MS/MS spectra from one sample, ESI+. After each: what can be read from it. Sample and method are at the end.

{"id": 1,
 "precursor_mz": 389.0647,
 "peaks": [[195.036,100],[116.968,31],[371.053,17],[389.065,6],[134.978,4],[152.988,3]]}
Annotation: Unassigned. Retention 2.2 min.

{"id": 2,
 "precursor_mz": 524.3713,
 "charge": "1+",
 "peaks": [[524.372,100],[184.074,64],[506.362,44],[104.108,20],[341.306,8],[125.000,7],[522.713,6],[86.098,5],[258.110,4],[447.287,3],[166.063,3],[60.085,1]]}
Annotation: lysophosphatidylcholine; LPC 18:0; C26H54NO7P; [M+H]+. Branching and the place of the chain on the backbone are not determined. Retention 2.4 min.
Peak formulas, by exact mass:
524.372 = C26H55NO7P+ (precursor)
506.362 = C26H53NO6P+ (H2O lost)
447.287 = C23H44O6P+ (C3H11NO lost)
341.306 = C21H41O3+
258.110 = C8H21NO6P+
184.074 = C5H15NO4P+
166.063 = C5H13NO3P+
125.000 = C2H6O4P+

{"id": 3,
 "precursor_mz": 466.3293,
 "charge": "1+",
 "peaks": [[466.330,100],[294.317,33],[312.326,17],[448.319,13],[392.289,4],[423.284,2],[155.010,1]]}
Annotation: Ion C23H49NO6P+, likely [M+H]+ of C23H48NO6P; structure open. Estimated probability 0.98. Retention 2.8 min.
Peak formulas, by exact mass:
466.330 = C23H49NO6P+ (precursor)
448.319 = C23H47NO5P+ (H2O lost)
423.284 = C21H44O6P+ (C2H5N lost)
312.326 = C20H42NO+
294.317 = C20H40N+

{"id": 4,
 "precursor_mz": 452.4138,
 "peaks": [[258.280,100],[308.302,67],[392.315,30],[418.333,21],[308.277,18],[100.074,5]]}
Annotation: No confident match or formula. Retention 3.1 min.

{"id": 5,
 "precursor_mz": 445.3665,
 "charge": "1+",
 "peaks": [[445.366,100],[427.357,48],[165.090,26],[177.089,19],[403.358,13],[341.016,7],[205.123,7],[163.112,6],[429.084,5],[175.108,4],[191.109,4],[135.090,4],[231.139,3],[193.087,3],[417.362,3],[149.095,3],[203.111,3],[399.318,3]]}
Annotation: Ion formula C29H49O3+; adduct and structure open. Class: Prenol lipids. Estimated probability 1.00. Retention 3.3 min.
Peak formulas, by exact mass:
445.366 = C29H49O3+ (precursor)
427.357 = C29H47O2+ (H2O lost)
403.358 = C27H47O2+ (C2H2O lost)
231.139 = C15H19O2+
205.123 = C13H17O2+
193.087 = C11H13O3+
165.090 = C10H13O2+
163.112 = C11H15O+
Possible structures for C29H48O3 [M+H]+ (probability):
Cc1c(C)c2c(c(C)c1O)CCC(C)(CCCC(C)CCCC(C)CCCC(C)C=O)O2 (in silico), p=9%
CC(C)=CCCC(C)CCCC(C)CCCC(C)(O)CCC1=C(C)C(=O)C(C)=C(C)C1=O, p=3%
none of these, p=88%

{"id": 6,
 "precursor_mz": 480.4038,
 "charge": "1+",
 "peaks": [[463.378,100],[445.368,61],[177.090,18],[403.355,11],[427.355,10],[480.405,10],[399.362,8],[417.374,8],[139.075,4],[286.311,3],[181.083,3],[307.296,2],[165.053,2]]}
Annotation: Ion formula C29H54NO4+; adduct and structure open. Estimated probability 1.00. Retention 3.4 min.
Peak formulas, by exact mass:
480.405 = C29H54NO4+ (precursor)
463.378 = C29H51O4+ (NH3 lost)
445.368 = C29H49O3+ (H2O + NH3 lost)
427.355 = C29H47O2+ (2 H2O + NH3 lost)
417.374 = C28H49O2+ (CH5NO2 lost)
403.355 = C27H47O2+ (C2H7NO2 lost)
399.362 = C28H47O+ (CH7NO3 lost)
177.090 = C11H13O2+
139.075 = C8H11O2+

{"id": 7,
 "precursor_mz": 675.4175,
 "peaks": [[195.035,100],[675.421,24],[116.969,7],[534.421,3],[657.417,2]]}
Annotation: Not annotated. Retention 3.4 min.

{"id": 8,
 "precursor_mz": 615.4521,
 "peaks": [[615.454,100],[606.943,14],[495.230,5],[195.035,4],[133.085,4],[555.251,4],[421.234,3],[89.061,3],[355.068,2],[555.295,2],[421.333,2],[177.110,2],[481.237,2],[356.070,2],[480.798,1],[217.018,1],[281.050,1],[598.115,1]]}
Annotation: No confident match or formula. Retention 3.6 min.

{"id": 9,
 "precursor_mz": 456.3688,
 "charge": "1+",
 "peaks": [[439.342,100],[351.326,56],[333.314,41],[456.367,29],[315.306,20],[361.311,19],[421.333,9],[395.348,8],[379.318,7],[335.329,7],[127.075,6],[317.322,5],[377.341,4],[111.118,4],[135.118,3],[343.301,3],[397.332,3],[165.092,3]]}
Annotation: Ion C26H50NO5+, likely [M+NH4]+ of C26H46O5; structure open. Class: Fatty Acyls. Estimated probability 0.99. Retention 4.0 min.
Peak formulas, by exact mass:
456.367 = C26H50NO5+ (precursor)
439.342 = C26H47O5+ (NH3 lost)
421.333 = C26H45O4+ (H2O + NH3 lost)
377.341 = C25H45O2+ (CH5NO3 lost)
361.311 = C24H41O2+ (C2H9NO3 lost)
351.326 = C23H43O2+
335.329 = C23H43O+
333.314 = C23H41O+
317.322 = C23H41+
315.306 = C23H39+
127.075 = C7H11O2+
111.118 = C8H15+
Possible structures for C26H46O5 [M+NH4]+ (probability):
CCCCCCCCCCCCCCCCCC=C1CC(CO)(COC(C)=O)OC1=O, p=46%
none of these, p=54%

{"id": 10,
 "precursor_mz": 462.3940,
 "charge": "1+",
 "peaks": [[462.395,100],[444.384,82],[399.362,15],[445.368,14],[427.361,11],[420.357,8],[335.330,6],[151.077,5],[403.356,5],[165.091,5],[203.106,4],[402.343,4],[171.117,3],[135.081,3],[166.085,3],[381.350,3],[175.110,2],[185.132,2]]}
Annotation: Ion formula C29H52NO3+; adduct and structure open. Estimated probability 0.94. Retention 4.1 min.
Peak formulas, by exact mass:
462.395 = C29H52NO3+ (precursor)
445.368 = C29H49O3+ (NH3 lost)
444.384 = C29H50NO2+ (H2O lost)
403.356 = C27H47O2+ (C2H5NO lost)
399.362 = C28H47O+ (CH5NO2 lost)
335.330 = C23H43O+
203.106 = C13H15O2+
171.117 = C13H15+
165.091 = C10H13O2+
151.077 = C9H11O2+

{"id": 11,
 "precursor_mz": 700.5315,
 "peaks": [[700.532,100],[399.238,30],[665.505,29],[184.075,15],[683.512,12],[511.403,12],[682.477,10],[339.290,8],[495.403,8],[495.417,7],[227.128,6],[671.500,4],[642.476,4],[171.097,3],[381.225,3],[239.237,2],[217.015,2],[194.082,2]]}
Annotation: No confident match or formula. Retention 4.4 min.

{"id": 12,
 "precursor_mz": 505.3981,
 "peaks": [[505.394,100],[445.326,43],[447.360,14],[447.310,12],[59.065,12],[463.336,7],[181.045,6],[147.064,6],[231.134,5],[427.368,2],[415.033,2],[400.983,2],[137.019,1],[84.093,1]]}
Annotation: Unknown. Retention 4.4 min.

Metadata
Organism or sample type: Rattus norvegicus
Study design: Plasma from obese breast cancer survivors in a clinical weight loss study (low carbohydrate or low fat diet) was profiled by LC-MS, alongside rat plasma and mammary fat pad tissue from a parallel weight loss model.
This injection: method: QTOF positive mode; material: mammary gland fat pad
Project: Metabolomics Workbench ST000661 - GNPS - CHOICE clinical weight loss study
